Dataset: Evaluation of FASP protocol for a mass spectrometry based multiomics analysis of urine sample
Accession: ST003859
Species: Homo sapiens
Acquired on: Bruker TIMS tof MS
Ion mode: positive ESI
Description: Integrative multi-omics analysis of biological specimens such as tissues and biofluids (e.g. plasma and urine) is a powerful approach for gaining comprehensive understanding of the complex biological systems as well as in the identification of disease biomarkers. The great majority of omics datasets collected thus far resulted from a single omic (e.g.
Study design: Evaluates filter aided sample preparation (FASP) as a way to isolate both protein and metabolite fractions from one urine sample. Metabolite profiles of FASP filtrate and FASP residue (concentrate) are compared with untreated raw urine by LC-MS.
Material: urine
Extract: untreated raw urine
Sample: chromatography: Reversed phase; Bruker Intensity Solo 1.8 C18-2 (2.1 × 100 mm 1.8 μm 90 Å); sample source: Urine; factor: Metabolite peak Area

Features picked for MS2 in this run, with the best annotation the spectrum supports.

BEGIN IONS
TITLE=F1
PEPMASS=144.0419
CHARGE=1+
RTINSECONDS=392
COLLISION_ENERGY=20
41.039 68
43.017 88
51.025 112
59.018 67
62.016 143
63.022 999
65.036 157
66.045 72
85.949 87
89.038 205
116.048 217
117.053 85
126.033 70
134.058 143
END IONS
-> Ion formula C9H6NO+; adduct and structure open.
Peaks:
- 51.025: C4H3+ (C5H3NO lost)
- 63.022: C5H3+ (C4H3NO lost)
- 89.038: C7H5+ (C2HNO lost)
- 116.048: C8H6N+ (CO lost)

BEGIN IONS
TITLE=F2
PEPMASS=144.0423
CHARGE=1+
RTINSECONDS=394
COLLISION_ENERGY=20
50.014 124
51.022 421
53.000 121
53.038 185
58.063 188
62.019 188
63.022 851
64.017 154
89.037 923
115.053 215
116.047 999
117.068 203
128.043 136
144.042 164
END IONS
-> Ion formula C9H6NO+; adduct and structure open.
Peaks:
- 51.022: C4H3+ (C5H3NO lost)
- 53.000: C3HO+ (C6H5N lost)
- 63.022: C5H3+ (C4H3NO lost)
- 64.017: C4H2N+ (C5H4O lost)
- 89.037: C7H5+ (C2HNO lost)
- 116.047: C8H6N+ (CO lost)

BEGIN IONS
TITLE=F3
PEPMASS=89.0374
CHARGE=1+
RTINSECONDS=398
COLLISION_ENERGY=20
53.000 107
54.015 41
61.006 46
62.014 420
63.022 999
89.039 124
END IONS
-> Tentative composition C7H5+.
Peaks:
- 63.022: C5H3+ (C2H2 lost)
- 89.039: precursor

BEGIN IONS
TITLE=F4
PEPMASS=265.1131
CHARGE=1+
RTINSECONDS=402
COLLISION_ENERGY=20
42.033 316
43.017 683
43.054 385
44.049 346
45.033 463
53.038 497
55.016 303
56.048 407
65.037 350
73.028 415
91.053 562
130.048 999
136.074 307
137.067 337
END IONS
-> Ion C11H18N2NaO4+, likely [M+Na]+ of C11H18N2O4; structure open. Likely class: Carboxylic acids and derivatives. Another ion of the same compound would help confirm this.
Peaks:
- 42.033: C2H4N+
- 43.017: C2H3O+
- 43.054: C3H7+
- 44.049: C2H6N+
- 45.033: C2H5O+
- 56.048: C3H6N+
- 73.028: C3H5O2+ (C8H13N2NaO2 lost)
- 136.074: C6H11NNaO+ (C5H7NO3 lost)
- 137.067: C5H10N2NaO+ (C6H8O3 lost)

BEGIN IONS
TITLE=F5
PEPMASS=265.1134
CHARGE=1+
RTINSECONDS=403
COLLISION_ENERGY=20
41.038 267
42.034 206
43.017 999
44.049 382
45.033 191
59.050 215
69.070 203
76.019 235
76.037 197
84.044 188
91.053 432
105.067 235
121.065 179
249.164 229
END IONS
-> Ion C11H18N2NaO4+, likely [M+Na]+ of C11H18N2O4; structure open. Likely class: Carboxylic acids and derivatives. Another ion of the same compound would help confirm this.
Peaks:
- 41.038: C3H5+
- 42.034: C2H4N+
- 43.017: C2H3O+
- 44.049: C2H6N+
- 45.033: C2H5O+
- 59.050: C3H7O+
- 69.070: C5H9+ (C6H9N2NaO4 lost)
- 84.044: C4H6NO+ (C7H12NNaO3 lost)
- 121.065: C8H9O+ (C3H9N2NaO3 lost)

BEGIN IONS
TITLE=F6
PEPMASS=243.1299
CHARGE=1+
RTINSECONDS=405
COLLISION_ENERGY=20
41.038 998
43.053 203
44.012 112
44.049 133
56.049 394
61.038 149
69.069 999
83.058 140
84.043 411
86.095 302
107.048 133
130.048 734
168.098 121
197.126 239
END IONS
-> Ion C11H19N2O4+, likely [M+H]+ of C11H18N2O4; structure open. Likely class: Carboxylic acids and derivatives.
Peaks:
- 41.038: C3H5+
- 43.053: C3H7+
- 44.012: CH2NO+ (C10H17NO3 lost)
- 44.049: C2H6N+ (C9H13NO4 lost)
- 56.049: C3H6N+ (C8H13NO4 lost)
- 69.069: C5H9+ (C6H10N2O4 lost)
- 83.058: C4H7N2+ (C7H12O4 lost)
- 84.043: C4H6NO+ (C7H13NO3 lost)
- 86.095: C5H12N+ (C6H7NO4 lost)
- 107.048: C7H7O+ (C4H12N2O3 lost)
- 130.048: C5H8NO3+ (C6H11NO lost)
- 197.126: C10H17N2O2+ (CH2O2 lost)

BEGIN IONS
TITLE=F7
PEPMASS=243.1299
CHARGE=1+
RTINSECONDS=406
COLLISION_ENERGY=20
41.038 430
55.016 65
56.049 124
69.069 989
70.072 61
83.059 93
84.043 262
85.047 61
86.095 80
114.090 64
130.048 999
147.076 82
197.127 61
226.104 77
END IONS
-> Ion C11H19N2O4+, likely [M+H]+ of C11H18N2O4; structure open. Likely class: Carboxylic acids and derivatives.
Peaks:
- 41.038: C3H5+
- 55.016: C3H3O+ (C8H16N2O3 lost)
- 56.049: C3H6N+ (C8H13NO4 lost)
- 69.069: C5H9+ (C6H10N2O4 lost)
- 83.059: C4H7N2+ (C7H12O4 lost)
- 84.043: C4H6NO+ (C7H13NO3 lost)
- 86.095: C5H12N+ (C6H7NO4 lost)
- 114.090: C6H12NO+ (C5H7NO3 lost)
- 130.048: C5H8NO3+ (C6H11NO lost)
- 147.076: C5H11N2O3+ (C6H8O lost)
- 197.127: C10H17N2O2+ (CH2O2 lost)
- 226.104: C11H16NO4+ (NH3 lost)

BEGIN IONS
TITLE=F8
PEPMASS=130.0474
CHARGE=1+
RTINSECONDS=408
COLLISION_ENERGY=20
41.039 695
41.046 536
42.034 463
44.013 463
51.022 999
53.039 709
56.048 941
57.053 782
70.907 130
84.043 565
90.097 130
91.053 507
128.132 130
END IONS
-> Ion formula C5H8NO3+; adduct and structure open. May be an in-source fragment.
Peaks:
- 41.039: C3H5+ (C2H3NO3 lost)
- 42.034: C2H4N+ (C3H4O3 lost)
- 44.013: CH2NO+ (C4H6O2 lost)
- 51.022: C4H3+ (CH5NO3 lost)
- 53.039: C4H5+ (CH3NO3 lost)
- 56.048: C3H6N+ (C2H2O3 lost)
- 84.043: C4H6NO+ (CH2O2 lost)

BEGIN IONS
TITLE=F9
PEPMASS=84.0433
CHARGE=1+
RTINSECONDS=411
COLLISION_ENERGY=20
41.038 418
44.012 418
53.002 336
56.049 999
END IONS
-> Ion formula C4H6NO+; adduct and structure open. May be an in-source fragment.
Peaks:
- 41.038: C3H5+ (HNCO lost)
- 44.012: CH2NO+ (C3H4 lost)
- 53.002: C3HO+ (CH5N lost)
- 56.049: C3H6N+ (CO lost)

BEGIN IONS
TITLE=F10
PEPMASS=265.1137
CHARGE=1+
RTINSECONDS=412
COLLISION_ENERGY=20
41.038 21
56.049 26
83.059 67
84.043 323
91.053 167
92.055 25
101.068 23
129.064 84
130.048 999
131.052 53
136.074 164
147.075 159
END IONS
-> Phenylacetylglutamine, NC(=O)CCC(NC(=O)Cc1ccccc1)C(=O)O; C13H16N2O4, [M+H]+. No standard was run. Likely class: Carboxylic acids and derivatives.
Candidates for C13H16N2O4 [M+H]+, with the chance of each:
- Phenylacetylglutamine, NC(=O)CCC(NC(=O)Cc1ccccc1)C(=O)O 91%
- something else 9%
Peaks:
- 83.059: C4H7N2+ (C9H10O4 lost)
- 84.043: C4H6NO+ (C9H11NO3 lost)
- 91.053: C7H7+ benzyl/tropylium
- 129.064: C5H9N2O2+ (C8H8O2 lost)
- 130.048: C5H8NO3+ from *C(CCC(N)=O)C(=O)O
- 136.074: C8H10NO+ from *NC(=O)Cc1ccccc1
- 147.075: C5H11N2O3+ from *NC(CCC(N)=O)C(=O)O

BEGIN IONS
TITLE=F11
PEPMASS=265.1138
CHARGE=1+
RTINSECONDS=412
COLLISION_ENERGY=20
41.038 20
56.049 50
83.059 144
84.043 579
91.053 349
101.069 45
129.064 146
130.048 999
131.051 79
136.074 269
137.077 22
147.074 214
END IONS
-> Phenylacetylglutamine, NC(=O)CCC(NC(=O)Cc1ccccc1)C(=O)O; C13H16N2O4, [M+H]+. No standard was run. Likely class: Carboxylic acids and derivatives.
Candidates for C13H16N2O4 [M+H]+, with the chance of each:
- Phenylacetylglutamine, NC(=O)CCC(NC(=O)Cc1ccccc1)C(=O)O 91%
- something else 9%
Peaks:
- 56.049: C3H6N+
- 83.059: C4H7N2+ (C9H10O4 lost)
- 84.043: C4H6NO+ (C9H11NO3 lost)
- 91.053: C7H7+ benzyl/tropylium
- 101.069: C4H9N2O+ (C9H8O3 lost)
- 129.064: C5H9N2O2+ (C8H8O2 lost)
- 130.048: C5H8NO3+ from *C(CCC(N)=O)C(=O)O
- 136.074: C8H10NO+ from *NC(=O)Cc1ccccc1
- 147.074: C5H11N2O3+ from *NC(CCC(N)=O)C(=O)O

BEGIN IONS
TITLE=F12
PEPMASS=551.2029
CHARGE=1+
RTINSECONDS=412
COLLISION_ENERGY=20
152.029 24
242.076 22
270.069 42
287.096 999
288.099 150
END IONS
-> Ion formula C26H32N4NaO8+; adduct and structure open. Likely class: Carboxylic acids and derivatives.
